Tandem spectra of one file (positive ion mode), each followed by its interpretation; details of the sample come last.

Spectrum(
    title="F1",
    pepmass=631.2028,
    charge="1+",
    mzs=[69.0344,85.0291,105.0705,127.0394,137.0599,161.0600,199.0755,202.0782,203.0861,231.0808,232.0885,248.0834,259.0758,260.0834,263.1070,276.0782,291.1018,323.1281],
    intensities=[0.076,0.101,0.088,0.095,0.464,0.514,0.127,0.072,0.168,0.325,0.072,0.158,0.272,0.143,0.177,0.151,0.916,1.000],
    annotation=["C4H5O+","C4H5O2+","C8H9+","C6H7O3+","C8H9O2+","C10H9O2+","C13H11O2+","","C16H11+","C17H11O+","","C17H12O2+•","C18H11O2+","C18H12O2+•","C18H15O2+","C18H12O3+•","C19H15O3+","C20H19O4+"]
)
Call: Composition C31H35O14+; not identified further. (p = 0.97). Energy setting: 27.5.

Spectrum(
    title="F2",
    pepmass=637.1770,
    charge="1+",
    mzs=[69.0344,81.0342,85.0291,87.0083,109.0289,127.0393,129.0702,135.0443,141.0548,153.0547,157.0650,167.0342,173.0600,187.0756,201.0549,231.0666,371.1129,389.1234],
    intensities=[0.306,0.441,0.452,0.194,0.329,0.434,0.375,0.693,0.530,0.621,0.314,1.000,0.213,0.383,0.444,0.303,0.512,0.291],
    annotation=["C4H5O+","C5H5O+","C4H5O2+","C3H3O3+","C6H5O2+","C6H7O3+","C10H9+","C8H7O2+","C7H9O3+","C8H9O3+","C11H9O+","C8H7O4+","C11H9O2+","C12H11O2+","C12H9O3+","C13H11O4+","C20H19O7+","C20H21O8+"]
)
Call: Likely formula C29H32O16 ([M+H]+, ion C29H33O16+). (p = 0.96). Energy setting: 27.5.

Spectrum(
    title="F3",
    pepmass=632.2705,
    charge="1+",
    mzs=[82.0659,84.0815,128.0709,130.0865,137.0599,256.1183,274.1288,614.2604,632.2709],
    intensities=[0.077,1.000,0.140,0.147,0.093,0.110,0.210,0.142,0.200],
    annotation=["C5H8N+","C5H10N+","C6H10NO2+","C6H12NO2+","C8H9O2+","C12H18NO5+","C12H20NO6+","C32H40NO11+ (H2O lost)","precursor"]
)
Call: Composition C32H42NO12+; not identified further. (p = 0.95). Energy setting: 27.5.

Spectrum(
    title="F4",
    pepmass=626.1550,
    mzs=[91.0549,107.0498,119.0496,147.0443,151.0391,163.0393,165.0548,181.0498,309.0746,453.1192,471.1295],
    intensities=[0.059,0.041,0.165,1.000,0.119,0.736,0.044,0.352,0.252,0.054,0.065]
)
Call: Unknown. Energy setting: 27.5.

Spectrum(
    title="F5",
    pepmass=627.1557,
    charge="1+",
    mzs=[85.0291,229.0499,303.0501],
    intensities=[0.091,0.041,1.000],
    annotation=["C4H5O2+","C13H9O4+","C15H11O7+"]
)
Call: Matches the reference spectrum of Quercetin 3-O-sophoroside. Formula C27H30O17, ion [M+H]+, structure Oc1cc(-c2oc3cc(O)cc(O)c3c(=O)c2OC2OC(CO)C(O)C(O)C2OC2OC(CO)C(O)C(O)C2O)ccc1O. The spectrum does not separate it from O=c1c(OC2OC(CO)C(OC3OC(CO)C(O)C(O)C3O)C(O)C2O)c(-c2ccc(O)c(O)c2)oc2cc(O)cc(O)c12. Energy setting: 27.5.

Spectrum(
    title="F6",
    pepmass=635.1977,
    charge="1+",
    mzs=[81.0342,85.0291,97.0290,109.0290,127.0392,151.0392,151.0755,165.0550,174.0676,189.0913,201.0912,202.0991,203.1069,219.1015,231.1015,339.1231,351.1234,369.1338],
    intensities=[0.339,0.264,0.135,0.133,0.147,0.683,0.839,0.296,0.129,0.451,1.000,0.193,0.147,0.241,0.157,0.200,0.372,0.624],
    annotation=["C5H5O+","C4H5O2+","C5H5O2+","C6H5O2+","C6H7O3+","C8H7O3+","C9H11O2+","C9H9O3+","C11H10O2+•","C12H13O2+","C13H13O2+","C13H14O2+•","C13H15O2+","C13H15O3+","C14H15O3+","C20H19O5+","C21H19O5+","C21H21O6+"]
)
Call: Best ion formula, uncertain: C30H35O15+. (p = 0.83). Energy setting: 27.5.

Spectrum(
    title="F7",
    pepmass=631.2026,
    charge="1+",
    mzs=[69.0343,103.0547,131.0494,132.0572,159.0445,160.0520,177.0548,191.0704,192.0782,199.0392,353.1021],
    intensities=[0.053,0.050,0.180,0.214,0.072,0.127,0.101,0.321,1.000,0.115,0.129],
    annotation=["C4H5O+","C8H7+","C9H7O+","C9H8O+•","C10H7O2+","C10H8O2+•","C10H9O3+","C11H11O3+","C11H12O3+•","C12H7O3+","C20H17O6+"]
)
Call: Best ion formula, uncertain: C31H35O14+. (p = 0.90). Energy setting: 27.5.

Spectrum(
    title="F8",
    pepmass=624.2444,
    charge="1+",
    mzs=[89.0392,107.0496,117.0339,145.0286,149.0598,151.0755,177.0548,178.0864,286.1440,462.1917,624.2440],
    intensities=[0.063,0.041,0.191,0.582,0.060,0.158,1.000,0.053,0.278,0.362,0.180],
    annotation=["C7H5+","C7H7O+","C8H5O+","C9H5O2+","C9H9O2+","C9H11O2+","C10H9O3+","C10H12NO2+","C17H20NO3+","C27H28NO6+","precursor"]
)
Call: Likely formula C33H37NO11 ([M+H]+, ion C33H38NO11+). (p = 1.00). Energy setting: 27.5.

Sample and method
Study organism: Zanthoxylum armatum
Acquired on: Q Exactive
Data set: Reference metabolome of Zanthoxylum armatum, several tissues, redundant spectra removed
